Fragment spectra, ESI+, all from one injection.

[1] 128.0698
Mz:55.054 RelativeIntensity:4
Mz:70.065 RelativeIntensity:100 id:C4H8N+ (loss of C2H2O2)
Mz:82.064 RelativeIntensity:9 id:C5H8N+ (loss of CH2O2)
Mz:83.072 RelativeIntensity:5
Mz:100.075 RelativeIntensity:74 id:C5H10NO+ (loss of CO)
Mz:128.070 RelativeIntensity:14 id:precursor
Annotation: Composition C6H10NO2+; not identified further. Retention time: 790 s.
Structure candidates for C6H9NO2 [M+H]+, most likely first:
- 21% 5,6,7,7a-tetrahydro-3H-pyrrolo[1,2-c][1,3]oxazol-1-one, O=C1OCN2CCCC12
- 79% none of these

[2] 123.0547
Mz:53.038 RelativeIntensity:9 id:C4H5+ (loss of C2H2N2O)
Mz:55.054 RelativeIntensity:4 id:C4H7+ (loss of C2N2O)
Mz:58.932 RelativeIntensity:6
Mz:59.930 RelativeIntensity:23
Mz:60.938 RelativeIntensity:24
Mz:67.054 RelativeIntensity:8 id:C5H7+ (loss of CN2O)
Mz:77.940 RelativeIntensity:12
Mz:78.948 RelativeIntensity:10
Mz:79.053 RelativeIntensity:5
Mz:80.049 RelativeIntensity:84 id:C5H6N+ (loss of HNCO)
Mz:81.069 RelativeIntensity:10
Mz:95.048 RelativeIntensity:4
Mz:95.950 RelativeIntensity:5
Mz:96.044 RelativeIntensity:24 id:C5H6NO+ (loss of HCN)
Mz:96.958 RelativeIntensity:4
Mz:106.943 RelativeIntensity:19
Mz:108.958 RelativeIntensity:13
Mz:123.054 RelativeIntensity:100 id:precursor
Annotation: [M+H]+ of C6H6N2O: Nicotinamide, NC(=O)c1cccnc1. Retention time: 795 s.
Structure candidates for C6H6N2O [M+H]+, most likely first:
- 96% Nicotinamide, NC(=O)c1cccnc1
- 4% none of these

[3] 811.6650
Mz:60.080 RelativeIntensity:4 id:C3H10N+
Mz:86.096 RelativeIntensity:17 id:C5H12N+
Mz:124.999 RelativeIntensity:9 id:C2H6O4P+
Mz:184.072 RelativeIntensity:100 id:C5H15NO4P+
Mz:185.076 RelativeIntensity:14
Mz:186.077 RelativeIntensity:9
Annotation: SM 42:3;O2, C47H91N2O6P, [M+H]+; sphingomyelin by its class-specific fragments. Retention time: 790 s.

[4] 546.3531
Mz:60.080 RelativeIntensity:8 id:C3H10N+
Mz:86.096 RelativeIntensity:21 id:C5H12N+
Mz:87.099 RelativeIntensity:6
Mz:104.106 RelativeIntensity:85 id:C5H14NO+
Mz:105.110 RelativeIntensity:26
Mz:106.111 RelativeIntensity:4
Mz:124.999 RelativeIntensity:8 id:C2H6O4P+
Mz:184.072 RelativeIntensity:100 id:C5H15NO4P+
Mz:185.076 RelativeIntensity:38
Mz:186.077 RelativeIntensity:24
Mz:530.348 RelativeIntensity:6
Annotation: [M+H]+ of LPC 20:3, C28H52NO7P (rule-based lipid annotation). The chain is known only by its carbons and double bonds. Retention time: 791 s.

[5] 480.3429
Mz:57.069 RelativeIntensity:9 id:C4H9+
Mz:60.080 RelativeIntensity:4 id:C3H10N+
Mz:69.069 RelativeIntensity:6 id:C5H9+
Mz:71.072 RelativeIntensity:6
Mz:71.085 RelativeIntensity:5 id:C5H11+
Mz:81.069 RelativeIntensity:4 id:C6H9+
Mz:83.085 RelativeIntensity:6 id:C6H11+
Mz:86.095 RelativeIntensity:71 id:C5H12N+
Mz:87.099 RelativeIntensity:19
Mz:95.084 RelativeIntensity:4 id:C7H11+
Mz:104.106 RelativeIntensity:100 id:C5H14NO+
Mz:124.999 RelativeIntensity:20 id:C2H6O4P+
Mz:163.014 RelativeIntensity:16
Mz:164.018 RelativeIntensity:7
Mz:165.019 RelativeIntensity:6
Mz:184.072 RelativeIntensity:22 id:C5H15NO4P+
Mz:339.287 RelativeIntensity:27 id:C21H39O3+
Mz:421.260 RelativeIntensity:12
Annotation: Level 3: C24H50NO6P | [M+H]+ | LPC O-16:1 or isomer. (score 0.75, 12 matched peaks). Retention time: 791 s.

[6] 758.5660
Mz:60.080 RelativeIntensity:3
Mz:86.096 RelativeIntensity:14 id:C5H12N+
Mz:124.999 RelativeIntensity:8 id:C2H6O4P+
Mz:184.072 RelativeIntensity:100 id:C5H15NO4P+
Mz:185.076 RelativeIntensity:23
Mz:186.077 RelativeIntensity:9
Annotation: PC 34:2, C42H80NO8P, [M+H]+; phosphatidylcholine by its class-specific fragments. Retention time: 790 s.

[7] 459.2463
Mz:57.033 RelativeIntensity:3
Mz:57.069 RelativeIntensity:16 id:C4H9+
Mz:58.073 RelativeIntensity:4
Mz:71.085 RelativeIntensity:10 id:C5H11+
Mz:72.088 RelativeIntensity:4
Mz:81.069 RelativeIntensity:4 id:C6H9+
Mz:83.085 RelativeIntensity:6 id:C6H11+
Mz:85.100 RelativeIntensity:7 id:C6H13+
Mz:95.085 RelativeIntensity:4 id:C7H11+
Mz:146.981 RelativeIntensity:100 id:C2H5NaO4P+
Mz:147.984 RelativeIntensity:9
Mz:176.991 RelativeIntensity:7 id:C3H7NaO5P+
Mz:313.270 RelativeIntensity:6 id:C19H37O3+
Mz:314.275 RelativeIntensity:57
Mz:359.025 RelativeIntensity:4
Mz:416.224 RelativeIntensity:5
Annotation: Composition C21H41NaO7P+; not identified further. This ion alone may not settle the call. Retention time: 794 s.

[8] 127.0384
Mz:53.038 RelativeIntensity:33 id:C4H5+ (loss of C2H2O3)
Mz:55.017 RelativeIntensity:45 id:C3H3O+ (loss of C3H4O2)
Mz:55.054 RelativeIntensity:7 id:C4H7+ (loss of C2O3)
Mz:57.033 RelativeIntensity:11 id:C3H5O+ (loss of C3H2O2)
Mz:62.929 RelativeIntensity:6
Mz:64.935 RelativeIntensity:6
Mz:67.054 RelativeIntensity:7
Mz:71.048 RelativeIntensity:15 id:C4H7O+ (loss of C2O2)
Mz:79.054 RelativeIntensity:8
Mz:81.033 RelativeIntensity:18 id:C5H5O+ (loss of CH2O2)
Mz:81.069 RelativeIntensity:17
Mz:85.064 RelativeIntensity:5
Mz:95.048 RelativeIntensity:8
Mz:99.003 RelativeIntensity:7
Mz:109.028 RelativeIntensity:8 id:C6H5O2+ (loss of H2O)
Mz:112.999 RelativeIntensity:5
Mz:113.018 RelativeIntensity:8
Mz:127.038 RelativeIntensity:100 id:precursor
Annotation: Composition C6H7O3+; not identified further. Retention time: 794 s.

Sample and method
Organism: Homo sapiens
Mass spectrometer: Orbitrap Fusion Lumos
Extract: cold ethanol protein precipitation
Material: plasma (NIST RM 8231 suite)
Method: C18 HSS T3, positive mode
Group: suite 3 material A
Project: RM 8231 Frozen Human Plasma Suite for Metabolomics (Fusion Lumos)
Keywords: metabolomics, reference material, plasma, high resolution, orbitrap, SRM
